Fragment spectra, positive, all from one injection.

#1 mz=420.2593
# top (above 50% of base peak)
97.0653 [C6H9O+], 99.0445 [C5H7O2+], 113.0601 [C6H9O2+]
# high (15-50%)
79.0549 [C6H7+], 95.0497 [C6H7O+], 95.0860 [C7H11+], 101.0602 [C5H9O2+], 111.0808 [C7H11O+], 115.0757 [C6H11O2+], 123.0807
Interpretation: Ion C20H38NO8+, likely [M+NH4]+ of C20H34O8; structure open. Estimated probability 0.92. Retention time: 520 s.

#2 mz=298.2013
# top (above 50% of base peak)
121.0650 [C8H9O+ (loss of C8H19NO3)], 249.1485 [C15H21O3+ (loss of CH7NO)]
# high (15-50%)
113.0600 [C6H9O2+ (loss of C10H19NO2)], 203.1431 [C14H19O+ (loss of C2H9NO3)]
# mid (4-15%)
93.0704 [C7H9+], 153.0911 [C9H13O2+ (loss of C7H15NO2)], 231.1380 [C15H19O2+ (loss of CH9NO2)], 281.1747
Interpretation: Ion C16H28NO4+, likely [M+NH4]+ of C16H24O4; structure open. Estimated probability 0.99. Retention time: 532 s.

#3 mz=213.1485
# top (above 50% of base peak)
127.0755 [C7H11O2+ (loss of C5H10O)], 195.1380 [C12H19O2+ (loss of H2O)]
# high (15-50%)
213.1483 [C12H21O3+ (precursor)]
# mid (4-15%)
81.0705 [C6H9+ (loss of C6H12O3)], 83.0861 [C6H11+ (loss of C6H10O3)], 109.0651 [C7H9O+ (loss of C5H12O2)], 111.0808 [C7H11O+ (loss of C5H10O2)], 139.0754 [C8H11O2+ (loss of C4H10O)]
Interpretation: Composition C12H21O3+; not identified further. Estimated probability 1.00. Retention time: 522 s.

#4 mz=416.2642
# top (above 50% of base peak)
95.0860 [C7H11+], 97.0653 [C6H9O+], 99.0445 [C5H7O2+], 111.0444 [C6H7O2+], 113.0600 [C6H9O2+], 121.1014, 123.0807
# high (15-50%)
109.0652 [C7H9O+], 109.1015 [C8H13+], 111.0808 [C7H11O+]
Interpretation: Ion C21H38NO7+, likely [M+NH4]+ of C21H34O7; structure open. Estimated probability 0.81. Retention time: 560 s.

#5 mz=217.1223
# top (above 50% of base peak)
111.0444 [C6H7O2+ (loss of C8H10)], 157.1012 [C12H13+ (loss of C2H4O2)], 171.1169 [C13H15+ (loss of CH2O2)]
# high (15-50%)
156.0934 [C12H12+•], 175.1117 [C12H15O+ (loss of C2H2O)], 189.1274 [C13H17O+ (loss of CO)], 199.1118 [C14H15O+ (loss of H2O)], 217.1223 [C14H17O2+ (precursor)]
# mid (4-15%)
83.0498 [C5H7O+ (loss of C9H10O)], 131.0857 [C10H11+ (loss of C4H6O2)]
Interpretation: Composition C14H17O2+; not identified further. Estimated probability 1.00. Retention time: 534 s.

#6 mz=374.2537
# top (above 50% of base peak)
95.0860 [C7H11+], 97.0653 [C6H9O+], 99.0446 [C5H7O2+], 109.0652 [C7H9O+], 109.1015 [C8H13+], 113.0600 [C6H9O2+], 123.0807, 261.1850 [C17H25O2+ (loss of C2H11NO4)], 307.1896
# high (15-50%)
237.1849 [C15H25O2+ (loss of C4H11NO4)]
Interpretation: Ion C19H36NO6+, likely [M+NH4]+ of C19H32O6; structure open. Estimated probability 0.96. Retention time: 523 s.

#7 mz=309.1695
# top (above 50% of base peak)
263.1641 [C16H23O3+ (loss of CH2O2)], 291.1590
# high (15-50%)
207.1016 [C12H15O3+ (loss of C5H10O2)]
# mid (4-15%)
309.1691 [C17H25O5+ (precursor)]
Interpretation: Ion C17H25O5+, likely [M+H]+ of C17H24O5; structure open. Estimated probability 0.94. Retention time: 558 s.

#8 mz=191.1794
# top (above 50% of base peak)
121.1015, 135.1170 [C10H15+ (loss of C4H8)], 191.1795 [C14H23+ (precursor)]
# high (15-50%)
83.0862 [C6H11+ (loss of C8H12)], 95.0861 [C7H11+ (loss of C7H12)], 107.0859 [C8H11+ (loss of C6H12)], 109.1016 [C8H13+ (loss of C6H10)], 149.1327 [C11H17+ (loss of C3H6)]
# mid (4-15%)
93.0705 [C7H9+ (loss of C7H14)], 97.1017 [C7H13+ (loss of C7H10)]
Interpretation: Composition C14H23+; not identified further. Estimated probability 1.00. Retention time: 555 s.

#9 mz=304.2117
# top (above 50% of base peak)
101.0602 [C5H9O2+]
# high (15-50%)
85.0290 [C4H5O2+], 103.0394 [C4H7O3+], 109.0652 [C7H9O+ (loss of C8H21NO4)], 111.0444 [C6H7O2+ (loss of C9H23NO3)], 145.0497 [C6H9O4+ (loss of C9H21NO)], 169.0861
# mid (4-15%)
113.0601 [C6H9O2+ (loss of C9H21NO3)], 149.1326 [C11H17+ (loss of C4H13NO5)], 177.1275 [C12H17O+ (loss of C3H13NO4)]
Interpretation: Ion C15H30NO5+, likely [M+NH4]+ of C15H26O5; structure open. Estimated probability 0.95. Retention time: 530 s.

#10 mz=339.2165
# top (above 50% of base peak)
97.0653 [C6H9O+], 107.0859 [C8H11+], 109.1015 [C8H13+], 111.0444 [C6H7O2+], 113.0601 [C6H9O2+], 121.1014, 123.0807, 149.1326 [C11H17+ (loss of C8H14O5)], 175.1119 [C12H15O+ (loss of C7H16O4)], 303.1952
Interpretation: Tentative composition C19H31O5+. Another ion of the same compound would help confirm this. Estimated probability 0.85. Retention time: 538 s.

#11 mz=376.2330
# top (above 50% of base peak)
97.0653 [C6H9O+], 109.0652 [C7H9O+], 111.0444 [C6H7O2+], 113.0601 [C6H9O2+], 123.0807
# high (15-50%)
95.0860 [C7H11+], 99.0445 [C5H7O2+], 101.0602 [C5H9O2+], 111.0808 [C7H11O+], 131.0704 [C6H11O3+]
Interpretation: Ion C18H34NO7+, likely [M+NH4]+ of C18H30O7; structure open. Estimated probability 0.95. Retention time: 531 s.

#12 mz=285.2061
# top (above 50% of base peak)
203.1795 [C15H23+ (loss of CH6O4)], 221.1901 [C15H25O+ (loss of CH2O2 + H2O)]
# high (15-50%)
95.0860 [C7H11+ (loss of C9H18O4)], 97.1017 [C7H13+ (loss of C9H16O4)], 109.1015 [C8H13+ (loss of C8H16O4)], 111.1172 [C8H15+ (loss of C8H14O4)], 113.0600 [C6H9O2+ (loss of C10H20O2)], 121.1015, 155.1068 [C9H15O2+ (loss of C7H14O2)], 177.1274
Interpretation: Composition C16H29O4+; not identified further. Estimated probability 0.99. Retention time: 559 s.

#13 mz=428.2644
# top (above 50% of base peak)
97.0653 [C6H9O+]
# high (15-50%)
99.0446 [C5H7O2+], 109.0652 [C7H9O+], 111.0444 [C6H7O2+], 113.0601 [C6H9O2+], 115.0757 [C6H11O2+], 121.1015, 123.0807, 127.0756 [C7H11O2+], 167.1067 [C10H15O2+]
Interpretation: Tentative composition C22H38NO7+. Estimated probability 0.81. Retention time: 544 s.

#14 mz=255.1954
# top (above 50% of base peak)
109.1015 [C8H13+ (loss of C7H14O3)], 191.1793 [C14H23+ (loss of CH2O2 + H2O)], 237.1848 [C15H25O2+ (loss of H2O)]
# high (15-50%)
95.0860 [C7H11+ (loss of C8H16O3)], 107.0859 [C8H11+ (loss of C7H16O3)], 121.1014, 135.1169 [C10H15+ (loss of C5H12O3)], 177.1637 [C13H21+ (loss of C2H6O3)], 179.1429 [C12H19O+ (loss of C3H8O2)], 219.1743 [C15H23O+ (loss of 2 H2O)]
Interpretation: Composition C15H27O3+; not identified further. Estimated probability 1.00. Retention time: 555 s.

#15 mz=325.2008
# top (above 50% of base peak)
97.0653 [C6H9O+], 99.0809 [C6H11O+], 113.0600 [C6H9O2+], 121.1015, 123.0807, 127.0755 [C7H11O2+ (loss of C11H18O3)]
# high (15-50%)
95.0860 [C7H11+], 109.0652 [C7H9O+], 111.0808 [C7H11O+], 137.0962
Interpretation: Tentative composition C18H29O5+. Estimated probability 0.76. Retention time: 541 s.

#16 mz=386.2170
# top (above 50% of base peak)
99.0809 [C6H11O+], 127.0755 [C7H11O2+], 153.0547 [C8H9O3+]
# high (15-50%)
97.0653 [C6H9O+], 109.0651 [C7H9O+], 113.0600 [C6H9O2+], 123.0807, 127.0392 [C6H7O3+], 167.0703 [C9H11O3+], 337.1642
Interpretation: Ion C19H32NO7+, likely [M+NH4]+ of C19H28O7; structure open. Estimated probability 0.95. Retention time: 538 s.

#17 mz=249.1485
# top (above 50% of base peak)
121.0651 [C8H9O+ (loss of C7H12O2)]
# high (15-50%)
93.0704 [C7H9+ (loss of C8H12O3)], 203.1432 [C14H19O+ (loss of CH2O2)], 249.1486 [C15H21O3+ (precursor)]
# mid (4-15%)
113.0601 [C6H9O2+ (loss of C9H12O)], 123.0807, 161.0963 [C11H13O+ (loss of C4H8O2)], 175.1119 [C12H15O+ (loss of C3H6O2)], 189.1275 [C13H17O+ (loss of C2H4O2)], 231.1381 [C15H19O2+ (loss of H2O)]
Interpretation: Composition C15H21O3+; not identified further. Estimated probability 1.00. Retention time: 539 s.

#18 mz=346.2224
# top (above 50% of base peak)
113.0600 [C6H9O2+]
# high (15-50%)
97.0652 [C6H9O+], 101.0601 [C5H9O2+], 123.0806
# mid (4-15%)
79.0548 [C6H7+], 95.0496 [C6H7O+], 95.0860 [C7H11+], 99.0445 [C5H7O2+], 109.1015 [C8H13+], 111.0808 [C7H11O+]
Interpretation: Composition C17H32NO6+; not identified further. Estimated probability 0.97. Retention time: 523 s.

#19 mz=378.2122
# top (above 50% of base peak)
97.0653 [C6H9O+], 99.0446 [C5H7O2+], 111.0808 [C7H11O+], 115.0758 [C6H11O2+]
# high (15-50%)
85.0654 [C5H9O+], 95.0861 [C7H11+], 101.0603 [C5H9O2+], 109.0653 [C7H9O+], 113.0601 [C6H9O2+], 123.0807
Interpretation: Composition C17H32NO8+; not identified further. Estimated probability 0.95. Retention time: 559 s.
Candidates for C17H28O8 [M+NH4]+, with the chance of each: C(OCC(COCC1CO1)(COCC1CO1)COCC1CO1)C1CO1: 20%; none of these: 80%

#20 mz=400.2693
# top (above 50% of base peak)
97.0653 [C6H9O+], 99.0445 [C5H7O2+], 109.1016 [C8H13+], 113.0600 [C6H9O2+], 123.0807, 137.0962
# high (15-50%)
95.0861 [C7H11+], 109.0652 [C7H9O+], 111.0808 [C7H11O+], 347.2216
Interpretation: Ion C21H38NO6+, likely [M+NH4]+ of C21H34O6; structure open. Estimated probability 0.97. Retention time: 525 s.

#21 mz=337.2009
# top (above 50% of base peak)
109.0652 [C7H9O+], 113.0601 [C6H9O2+], 121.1015, 123.0807, 169.0861 [C9H13O3+ (loss of C10H16O2)]
# high (15-50%)
97.0653 [C6H9O+], 107.0860 [C8H11+], 109.1017 [C8H13+], 147.1168 [C11H15+ (loss of C8H14O5)], 337.1997 [C19H29O5+ (precursor)]
Interpretation: Composition C19H29O5+; not identified further. Another ion of the same compound would help confirm this. Estimated probability 0.98. Retention time: 561 s.

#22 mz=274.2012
# top (above 50% of base peak)
107.0859 [C8H11+ (loss of C6H17NO4)], 121.1014, 123.0807, 123.1170 [C9H15+ (loss of C5H13NO4)], 125.0962 [C8H13O+ (loss of C6H15NO3)]
# high (15-50%)
81.0705 [C6H9+ (loss of C8H19NO4)], 95.0860 [C7H11+ (loss of C7H17NO4)], 99.0809 [C6H11O+ (loss of C8H17NO3)], 139.1118 [C9H15O+ (loss of C5H13NO3)], 141.0910 [C8H13O2+ (loss of C6H15NO2)]
Interpretation: Composition C14H28NO4+; not identified further. Estimated probability 0.99. Retention time: 517 s.

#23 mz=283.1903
# top (above 50% of base peak)
109.1015 [C8H13+ (loss of C8H14O4)], 137.0961, 219.1743 [C15H23O+ (loss of CH2O2 + H2O)], 237.1849 [C15H25O2+ (loss of CH2O2)], 247.1692 [C16H23O2+ (loss of 2 H2O)], 265.1797
# high (15-50%)
111.0808 [C7H11O+ (loss of C9H16O3)], 155.1066 [C9H15O2+ (loss of C7H12O2)], 229.1587 [C16H21O+ (loss of 3 H2O)]
# mid (4-15%)
211.1481 [C16H19+ (loss of H8O4)]
Interpretation: Composition C16H27O4+; not identified further. Estimated probability 0.99. Retention time: 516 s.

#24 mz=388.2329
# top (above 50% of base peak)
97.0653 [C6H9O+], 99.0445 [C5H7O2+], 113.0600 [C6H9O2+], 123.0806, 169.0860 [C9H13O3+]
# high (15-50%)
107.0859 [C8H11+], 109.0652 [C7H9O+], 109.1015 [C8H13+], 111.0808 [C7H11O+], 137.0962
Interpretation: Tentative composition C19H34NO7+. Estimated probability 0.80. Retention time: 520 s.

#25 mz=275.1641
# top (above 50% of base peak)
229.1588 [C16H21O+ (loss of CH2O2)], 275.1638 [C17H23O3+ (precursor)]
# high (15-50%)
119.0858 [C9H11+ (loss of C8H12O3)], 121.1015, 123.0807, 149.0962 [C10H13O+ (loss of C7H10O2)], 166.0945, 215.1429 [C15H19O+ (loss of C2H4O2)], 226.1158, 257.1536 [C17H21O2+ (loss of H2O)]
Interpretation: Composition C17H23O3+; not identified further. Estimated probability 1.00. Retention time: 542 s.

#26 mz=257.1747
# top (above 50% of base peak)
179.1430 [C12H19O+ (loss of C2H6O3)]
# high (15-50%)
113.0600 [C6H9O2+ (loss of C8H16O2)], 121.1014, 161.1324 [C12H17+ (loss of C2H8O4)], 197.1536 [C12H21O2+ (loss of C2H4O2)], 207.1379 [C13H19O2+ (loss of CH6O2)]
# mid (4-15%)
123.1170 [C9H15+ (loss of C5H10O4)], 137.0961, 151.1481 [C11H19+ (loss of C3H6O4)], 243.1590 [C13H23O4+ (loss of CH2)]
Interpretation: Ion C14H25O4+, likely [M+H]+ of C14H24O4; structure open. Estimated probability 0.95. Retention time: 548 s.

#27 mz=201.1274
# top (above 50% of base peak)
186.1041 [C13H14O+•], 201.1275 [C14H17O+ (precursor)]
# high (15-50%)
159.1170 [C12H15+ (loss of C2H2O)]
# mid (4-15%)
119.0859 [C9H11+ (loss of C5H6O)], 128.1436, 141.1273, 183.1163
# low (below 4%)
143.0858 [C11H11+ (loss of C3H6O)], 145.1012 [C11H13+ (loss of C3H4O)], 173.1327 [C13H17+ (loss of CO)]
Interpretation: Composition C14H17O+; not identified further. Estimated probability 0.97. Retention time: 560 s.

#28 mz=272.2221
# top (above 50% of base peak)
237.1848 [C15H25O2+ (loss of H2O + NH3)]
# high (15-50%)
107.0859 [C8H11+ (loss of C7H19NO3)], 109.1015 [C8H13+ (loss of C7H17NO3)], 121.1014, 177.1637 [C13H21+ (loss of C2H9NO3)], 191.1794 [C14H23+ (loss of CH7NO3)], 219.1743 [C15H23O+ (loss of 2 H2O + NH3)], 255.1953
# mid (4-15%)
113.0600 [C6H9O2+ (loss of C9H21NO)], 179.1429 [C12H19O+ (loss of C3H11NO2)]
Interpretation: Ion C15H30NO3+, likely [M+NH4]+ of C15H26O3; structure open. Estimated probability 0.99. Retention time: 553 s.

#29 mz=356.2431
# top (above 50% of base peak)
97.0653 [C6H9O+], 111.0444 [C6H7O2+], 123.0807, 128.1072, 167.0703 [C9H11O3+ (loss of C10H23NO2)], 303.1950, 321.2067 [C19H29O4+ (loss of H2O + NH3)]
# high (15-50%)
113.0601 [C6H9O2+], 251.2005 [C16H27O2+ (loss of C3H7NO3)], 339.2173 [C19H31O5+ (loss of NH3)]
Interpretation: Composition C19H34NO5+; not identified further. Estimated probability 0.98. Retention time: 541 s.

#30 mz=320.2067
# top (above 50% of base peak)
113.0600 [C6H9O2+]
# high (15-50%)
97.0653 [C6H9O+], 156.1383 [C9H18NO+ (loss of C6H12O5)]
# mid (4-15%)
79.0548 [C6H7+], 95.0497 [C6H7O+], 98.0367, 99.0445 [C5H7O2+], 101.0601 [C5H9O2+], 111.0808 [C7H11O+]
Interpretation: Ion C15H30NO6+, likely [M+NH4]+ of C15H26O6; structure open. Estimated probability 0.93. Retention time: 516 s.

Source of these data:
Source given for the study: environmental samples
Mass spectrometer: Q Exactive
Sample: material: seawater dissolved organic matter; extract: solid-phase extraction, PPL cartridge; setting: California Current Ecosystem, open ocean
Data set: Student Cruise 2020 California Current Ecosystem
Tags: DOM, Ocean, CCE
